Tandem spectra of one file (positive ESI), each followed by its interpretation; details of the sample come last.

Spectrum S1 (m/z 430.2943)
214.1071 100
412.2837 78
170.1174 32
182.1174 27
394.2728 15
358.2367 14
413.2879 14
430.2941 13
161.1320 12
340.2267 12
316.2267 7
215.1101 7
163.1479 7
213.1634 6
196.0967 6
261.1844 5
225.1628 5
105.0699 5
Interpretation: Level 2: C26H39NO4 | [M+H]+ | Oc1c(C(=O)C2C3C(C)CC(C)CC3C=CC2C2(C)OC2C)c(O)n(C)c1C(C)CC Stereochemistry is not determined. RT = 5.5 min.
Fragment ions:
430.2941: precursor
412.2837: C26H38NO3+ (loss of H2O)
394.2728: C26H36NO2+ (loss of 2 H2O)
358.2367: C22H32NO3+ (loss of C4H8O)
340.2267: C22H30NO2+ (loss of C4H10O2)
316.2267: C20H30NO2+
261.1844: C17H25O2+
225.1628: C17H21+
214.1071: C10H16NO4+
213.1634: C16H21+
196.0967: C10H14NO3+
182.1174: C10H16NO2+
170.1174: C9H16NO2+
163.1479: C12H19+
161.1320: C12H17+
105.0699: C8H9+

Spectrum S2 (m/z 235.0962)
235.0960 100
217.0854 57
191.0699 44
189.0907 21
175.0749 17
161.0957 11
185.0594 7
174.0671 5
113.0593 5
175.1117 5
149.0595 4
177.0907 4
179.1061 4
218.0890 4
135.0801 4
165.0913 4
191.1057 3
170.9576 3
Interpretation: C13H15O4+; most likely C13H14O4 as [M+H]+. No structure assigned. Estimated probability 0.82. RT = 5.3 min.
Fragment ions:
235.0960: precursor
217.0854: C13H13O3+ (loss of H2O)
191.1057: C12H15O2+ (loss of CO2)
191.0699: C11H11O3+ (loss of C2H4O)
189.0907: C12H13O2+ (loss of CH2O2)
185.0594: C12H9O2+ (loss of CH6O2)
179.1061: C11H15O2+ (loss of C2O2)
177.0907: C11H13O2+ (loss of C2H2O2)
175.0749: C11H11O2+ (loss of C2H4O2)
165.0913: C10H13O2+ (loss of C3H2O2)
161.0957: C11H13O+ (loss of C2H2O3)
149.0595: C9H9O2+ (loss of C4H6O2)
135.0801: C9H11O+
113.0593: C6H9O2+

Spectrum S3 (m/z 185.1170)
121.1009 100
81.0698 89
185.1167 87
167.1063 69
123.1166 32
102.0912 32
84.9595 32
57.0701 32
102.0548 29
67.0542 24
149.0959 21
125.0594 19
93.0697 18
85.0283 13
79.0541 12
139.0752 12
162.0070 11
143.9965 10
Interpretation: C10H17O3+; most likely C10H16O3 as [M+H]+. No structure assigned. Estimated probability 0.91. RT = 5.5 min.
Fragment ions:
185.1167: precursor
167.1063: C10H15O2+ (loss of H2O)
149.0959: C10H13O+ (loss of 2 H2O)
139.0752: C8H11O2+ (loss of C2H6O)
125.0594: C7H9O2+ (loss of C3H8O)
123.1166: C9H15+ (loss of CH2O3)
121.1009: C9H13+ (loss of CH2O2 + H2O)
93.0697: C7H9+ (loss of C3H8O3)
85.0283: C4H5O2+
81.0698: C6H9+
79.0541: C6H7+
67.0542: C5H7+
57.0701: C4H9+

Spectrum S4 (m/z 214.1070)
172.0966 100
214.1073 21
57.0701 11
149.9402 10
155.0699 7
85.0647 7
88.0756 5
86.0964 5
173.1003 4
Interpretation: Ion formula C10H16NO4+; adduct and structure open. Estimated probability 1.00. RT = 5.3 min.
Fragment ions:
214.1073: precursor
172.0966: C8H14NO3+ (loss of C2H2O)
155.0699: C8H11O3+ (loss of C2H5NO)
88.0756: C4H10NO+
86.0964: C5H12N+
85.0647: C5H9O+
57.0701: C4H9+

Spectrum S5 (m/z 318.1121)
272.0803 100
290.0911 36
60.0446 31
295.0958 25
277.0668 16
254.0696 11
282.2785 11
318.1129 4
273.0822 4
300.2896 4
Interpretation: Unassigned. RT = 5.6 min

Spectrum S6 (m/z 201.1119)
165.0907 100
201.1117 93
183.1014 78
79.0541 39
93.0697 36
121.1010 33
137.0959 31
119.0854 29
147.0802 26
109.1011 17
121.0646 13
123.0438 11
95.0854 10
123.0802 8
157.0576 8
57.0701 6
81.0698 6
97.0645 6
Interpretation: Ion formula C10H17O4+; adduct and structure open. Estimated probability 1.00. RT = 5.5 min.
Fragment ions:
201.1117: precursor
183.1014: C10H15O3+ (loss of H2O)
165.0907: C10H13O2+ (loss of 2 H2O)
147.0802: C10H11O+ (loss of 3 H2O)
137.0959: C9H13O+ (loss of CH2O2 + H2O)
123.0802: C8H11O+ (loss of C2H6O3)
123.0438: C7H7O2+ (loss of C3H10O2)
121.1010: C9H13+ (loss of CH4O4)
121.0646: C8H9O+ (loss of C2H8O3)
119.0854: C9H11+ (loss of CH6O4)
109.1011: C8H13+ (loss of C2H4O4)
97.0645: C6H9O+
95.0854: C7H11+
93.0697: C7H9+
81.0698: C6H9+
79.0541: C6H7+
57.0701: C4H9+

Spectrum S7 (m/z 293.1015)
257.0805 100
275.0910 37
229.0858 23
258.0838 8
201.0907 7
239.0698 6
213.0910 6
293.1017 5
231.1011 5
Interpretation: Level 2: Altenuene | C15H16O6 | [M+H]+ | COc1cc(O)c2c(c1)C1=CC(O)C(O)CC1(C)OC2=O A positional isomer or stereoisomer could give the same spectrum. (Benzopyrans). RT = 5.6 min.
Fragment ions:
293.1017: precursor
275.0910: C15H15O5+ (loss of H2O)
257.0805: C15H13O4+ (loss of 2 H2O)
239.0698: C15H11O3+ (loss of 3 H2O)
231.1011: C14H15O3+ (loss of CH2O3)
229.0858: C14H13O3+ (loss of CH2O2 + H2O)
213.0910: C14H13O2+ (loss of CH4O4)
201.0907: C13H13O2+ (loss of C2H4O4)

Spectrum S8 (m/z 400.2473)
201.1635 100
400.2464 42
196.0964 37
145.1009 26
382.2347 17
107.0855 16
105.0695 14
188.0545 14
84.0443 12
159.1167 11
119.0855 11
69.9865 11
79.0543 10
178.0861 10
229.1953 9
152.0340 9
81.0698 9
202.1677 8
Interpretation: Formula C24H33NO4, ion [M+H]+. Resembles Altersetin (C1(O)=NC(C(C)O)C(=O)C1=C(O)C1(C)C(C=CC=CC)C=CC2CC(C)CCC21) but not peak for peak; possibly an isomer. The spectrum does not separate it from CC=CC=CC1C=CC2CC(C)CCC2C1(C)C(=O)c1c(O)[nH]c(C(C)O)c1O. Class: Organoheterocyclic compounds > Pyrrolines. RT = 5.4 min.
Fragment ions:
400.2464: precursor
201.1635: C15H21+
196.0964: C10H14NO3+
178.0861: C10H12NO2+
159.1167: C12H15+
152.0340: C7H6NO3+
145.1009: C11H13+
119.0855: C9H11+
107.0855: C8H11+
105.0695: C8H9+
84.0443: C4H6NO+
81.0698: C6H9+
79.0543: C6H7+

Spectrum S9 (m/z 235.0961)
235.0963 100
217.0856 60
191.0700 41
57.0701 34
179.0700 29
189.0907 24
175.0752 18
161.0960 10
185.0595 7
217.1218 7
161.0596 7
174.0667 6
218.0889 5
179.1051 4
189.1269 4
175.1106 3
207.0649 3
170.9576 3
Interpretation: C13H15O4+; most likely C13H14O4 as [M+H]+. No structure assigned. Estimated probability 0.82. RT = 5.5 min.
Fragment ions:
235.0963: precursor
217.0856: C13H13O3+ (loss of H2O)
207.0649: C11H11O4+ (loss of C2H4)
191.0700: C11H11O3+ (loss of C2H4O)
189.0907: C12H13O2+ (loss of CH2O2)
185.0595: C12H9O2+ (loss of CH6O2)
179.0700: C10H11O3+ (loss of C3H4O)
175.0752: C11H11O2+ (loss of C2H4O2)
161.0960: C11H13O+ (loss of C2H2O3)
161.0596: C10H9O2+ (loss of C3H6O2)
57.0701: C4H9+

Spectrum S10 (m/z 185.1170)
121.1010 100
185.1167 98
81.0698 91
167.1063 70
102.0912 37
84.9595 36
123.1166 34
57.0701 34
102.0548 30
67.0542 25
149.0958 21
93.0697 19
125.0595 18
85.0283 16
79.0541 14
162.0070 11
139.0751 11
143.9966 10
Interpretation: C10H17O3+; most likely C10H16O3 as [M+H]+. No structure assigned. Estimated probability 0.91. RT = 5.4 min.
Fragment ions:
185.1167: precursor
167.1063: C10H15O2+ (loss of H2O)
149.0958: C10H13O+ (loss of 2 H2O)
139.0751: C8H11O2+ (loss of C2H6O)
125.0595: C7H9O2+ (loss of C3H8O)
123.1166: C9H15+ (loss of CH2O3)
121.1010: C9H13+ (loss of CH2O2 + H2O)
93.0697: C7H9+ (loss of C3H8O3)
85.0283: C4H5O2+
81.0698: C6H9+
79.0541: C6H7+
67.0542: C5H7+
57.0701: C4H9+

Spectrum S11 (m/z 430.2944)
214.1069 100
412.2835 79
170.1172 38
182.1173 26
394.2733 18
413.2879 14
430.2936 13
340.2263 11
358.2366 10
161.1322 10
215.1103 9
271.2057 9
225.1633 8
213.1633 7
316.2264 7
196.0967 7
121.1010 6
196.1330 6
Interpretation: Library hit: CCC(C)c1c(O)c(C(=O)C2C3C(C)CC(C)CC3C=CC2C2(C)OC2C)c(O)n1C; C26H39NO4; [M+H]+. RT = 5.3 min.
Fragment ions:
430.2936: precursor
412.2835: C26H38NO3+ (loss of H2O)
394.2733: C26H36NO2+ (loss of 2 H2O)
358.2366: C22H32NO3+ (loss of C4H8O)
340.2263: C22H30NO2+ (loss of C4H10O2)
316.2264: C20H30NO2+
225.1633: C17H21+
214.1069: C10H16NO4+
213.1633: C16H21+
196.1330: C11H18NO2+
196.0967: C10H14NO3+
182.1173: C10H16NO2+
170.1172: C9H16NO2+
161.1322: C12H17+
121.1010: C9H13+

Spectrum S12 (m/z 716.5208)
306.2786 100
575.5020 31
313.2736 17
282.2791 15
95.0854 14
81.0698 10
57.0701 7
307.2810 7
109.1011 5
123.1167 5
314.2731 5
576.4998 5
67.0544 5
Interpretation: Lipid: PE 34:2 (C39H74NO8P, [M+H]+). RT = 5.5 min.
Fragment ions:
576.4998: C36H66NO4+
575.5020: C37H67O4+
313.2736: C19H37O3+
306.2786: C20H36NO+
282.2791: C18H36NO+
123.1167: C9H15+
109.1011: C8H13+
95.0854: C7H11+
81.0698: C6H9+
67.0544: C5H7+
57.0701: C4H9+

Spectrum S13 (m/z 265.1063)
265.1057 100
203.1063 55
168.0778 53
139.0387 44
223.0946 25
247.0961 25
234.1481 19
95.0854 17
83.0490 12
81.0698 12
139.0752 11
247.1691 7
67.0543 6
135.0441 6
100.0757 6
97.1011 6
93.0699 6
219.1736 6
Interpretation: Ion formula C14H17O5+; adduct and structure open. Estimated probability 0.98. RT = 5.4 min.
Fragment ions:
265.1057: precursor
247.0961: C14H15O4+ (loss of H2O)
203.1063: C13H15O2+ (loss of CH2O3)
168.0778: C9H12O3+•
139.0752: C8H11O2+
139.0387: C7H7O3+
135.0441: C8H7O2+
97.1011: C7H13+
95.0854: C7H11+
93.0699: C7H9+
83.0490: C5H7O+
81.0698: C6H9+
67.0543: C5H7+

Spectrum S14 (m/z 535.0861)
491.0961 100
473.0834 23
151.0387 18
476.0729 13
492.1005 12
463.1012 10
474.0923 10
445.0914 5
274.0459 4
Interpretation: Unknown. RT = 5.4 min

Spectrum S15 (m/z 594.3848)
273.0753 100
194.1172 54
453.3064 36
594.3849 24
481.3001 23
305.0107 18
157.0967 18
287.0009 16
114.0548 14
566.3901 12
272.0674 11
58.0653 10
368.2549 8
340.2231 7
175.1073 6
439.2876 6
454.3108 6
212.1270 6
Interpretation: C30H52N5O7+; most likely C30H51N5O7 as [M+H]+. No structure assigned. Class: Peptidomimetics. Estimated probability 1.00. RT = 5.4 min.
Fragment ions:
594.3849: precursor
566.3901: C29H52N5O6+ (loss of CO)
481.3001: C24H41N4O6+
453.3064: C23H41N4O5+
340.2231: C17H30N3O4+
273.0753: C15H13O5+
272.0674: C15H12O5+•
212.1270: C11H18NO3+
194.1172: C11H16NO2+
175.1073: C7H15N2O3+
157.0967: C7H13N2O2+
114.0548: C5H8NO2+
58.0653: C3H8N+

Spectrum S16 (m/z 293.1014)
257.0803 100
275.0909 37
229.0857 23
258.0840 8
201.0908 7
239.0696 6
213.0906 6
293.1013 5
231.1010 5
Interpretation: Level 2: Altenuene | C15H16O6 | [M+H]+ | COc1cc(O)c2c(c1)C1=CC(O)C(O)CC1(C)OC2=O. (Organoheterocyclic compounds > Benzopyrans). RT = 5.4 min.
Fragment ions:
293.1013: precursor
275.0909: C15H15O5+ (loss of H2O)
257.0803: C15H13O4+ (loss of 2 H2O)
239.0696: C15H11O3+ (loss of 3 H2O)
231.1010: C14H15O3+ (loss of CH2O3)
229.0857: C14H13O3+ (loss of CH2O2 + H2O)
213.0906: C14H13O2+ (loss of CH4O4)

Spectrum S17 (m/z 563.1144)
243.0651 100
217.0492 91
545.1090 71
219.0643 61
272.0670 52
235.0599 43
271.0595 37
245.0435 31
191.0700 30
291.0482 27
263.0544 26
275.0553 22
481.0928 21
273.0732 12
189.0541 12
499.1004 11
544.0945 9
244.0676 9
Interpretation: C29H23O12+; most likely C29H22O12 as [M+H]+. No structure assigned. Estimated probability 0.96. RT = 5.5 min.
Fragment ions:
545.1090: C29H21O11+ (loss of H2O)
499.1004: C28H19O9+ (loss of CH2O2 + H2O)
481.0928: C28H17O8+ (loss of CH6O4)
275.0553: C14H11O6+
272.0670: C15H12O5+•
271.0595: C15H11O5+
263.0544: C13H11O6+
245.0435: C13H9O5+
243.0651: C14H11O4+
235.0599: C12H11O5+
219.0643: C12H11O4+
217.0492: C12H9O4+
191.0700: C11H11O3+
189.0541: C11H9O3+

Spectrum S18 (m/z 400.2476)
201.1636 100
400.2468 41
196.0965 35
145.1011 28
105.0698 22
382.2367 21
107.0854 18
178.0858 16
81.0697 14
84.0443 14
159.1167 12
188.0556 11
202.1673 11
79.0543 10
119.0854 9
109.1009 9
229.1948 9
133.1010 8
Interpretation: Formula C24H33NO4, ion [M+H]+. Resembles Altersetin (CC=CC=CC1C=CC2CC(C)CCC2C1(C)C(O)=C1C(=O)C(C(C)O)N=C1O) but not peak for peak; possibly an isomer. The isomer CC=CC=CC1C=CC2CC(C)CCC2C1(C)C(=O)c1c(O)[nH]c(C(C)O)c1O fits about as well. (Pyrrolines). RT = 5.6 min.
Fragment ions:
400.2468: precursor
382.2367: C24H32NO3+ (loss of H2O)
201.1636: C15H21+
196.0965: C10H14NO3+
178.0858: C10H12NO2+
159.1167: C12H15+
145.1011: C11H13+
133.1010: C10H13+
119.0854: C9H11+
109.1009: C8H13+
107.0854: C8H11+
105.0698: C8H9+
84.0443: C4H6NO+
81.0697: C6H9+
79.0543: C6H7+

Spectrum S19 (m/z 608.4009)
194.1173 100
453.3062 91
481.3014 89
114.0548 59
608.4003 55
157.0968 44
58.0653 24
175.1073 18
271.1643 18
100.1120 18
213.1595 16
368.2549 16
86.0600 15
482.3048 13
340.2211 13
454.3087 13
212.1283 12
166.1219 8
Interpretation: C31H54N5O7+; most likely C31H53N5O7 as [M+H]+. No structure assigned. Class: Peptidomimetics. Estimated probability 1.00. RT = 5.4 min.
Possible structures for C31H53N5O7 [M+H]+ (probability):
CCC(C)C1NC(=O)C2CCCN2C(=O)C(C(C)CC)OC(=O)CCNC(=O)C(C)N(C)C(=O)C(C(C)CC)N(C)C1=O: 7%
CCC(C)C1N=C(O)C2CCCN2C(=O)C(CC(C)C)OC(=O)CCN=C(O)C(C)N(C)C(=O)C(C(C)CC)N(C)C1=O: 6%
something else: 87%
Fragment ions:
608.4003: precursor
481.3014: C24H41N4O6+
453.3062: C23H41N4O5+
271.1643: C13H23N2O4+
213.1595: C11H21N2O2+
212.1283: C11H18NO3+
194.1173: C11H16NO2+
175.1073: C7H15N2O3+
166.1219: C10H16NO+
157.0968: C7H13N2O2+
114.0548: C5H8NO2+
100.1120: C6H14N+
86.0600: C4H8NO+
58.0653: C3H8N+

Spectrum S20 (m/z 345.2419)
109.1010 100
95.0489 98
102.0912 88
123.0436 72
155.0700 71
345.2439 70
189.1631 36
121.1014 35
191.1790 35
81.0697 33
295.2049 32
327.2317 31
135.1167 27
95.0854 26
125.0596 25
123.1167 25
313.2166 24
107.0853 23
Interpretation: Ion formula C22H33O3+; adduct and structure open. Class: Prenol lipids. Estimated probability 1.00. RT = 5.3 min.
Possible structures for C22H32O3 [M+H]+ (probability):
Tricycloalternarene 5b, COC1CCC2=C(CC3C(C(C)=CCC=C(C)C)CCC3(C)O2)C1=O: 8%
Tricycloalternarene 5a, COC1CCC(=O)C2=C1OC1(C)CCC(C(C)=CCC=C(C)C)C1C2: 6%
something else: 86%
Fragment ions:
345.2439: precursor
327.2317: C22H31O2+ (loss of H2O)
313.2166: C21H29O2+ (loss of CH4O)
295.2049: C21H27O+ (loss of CH6O2)
191.1790: C14H23+
189.1631: C14H21+
155.0700: C8H11O3+
135.1167: C10H15+
125.0596: C7H9O2+
123.1167: C9H15+
123.0436: C7H7O2+
121.1014: C9H13+
109.1010: C8H13+
107.0853: C8H11+
95.0854: C7H11+
95.0489: C6H7O+
81.0697: C6H9+

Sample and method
MS platform: Q Exactive
Run type: pooled QC
Method: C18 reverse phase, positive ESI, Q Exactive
Study: Chemical and Genetic Fungal Diversity
MassIVE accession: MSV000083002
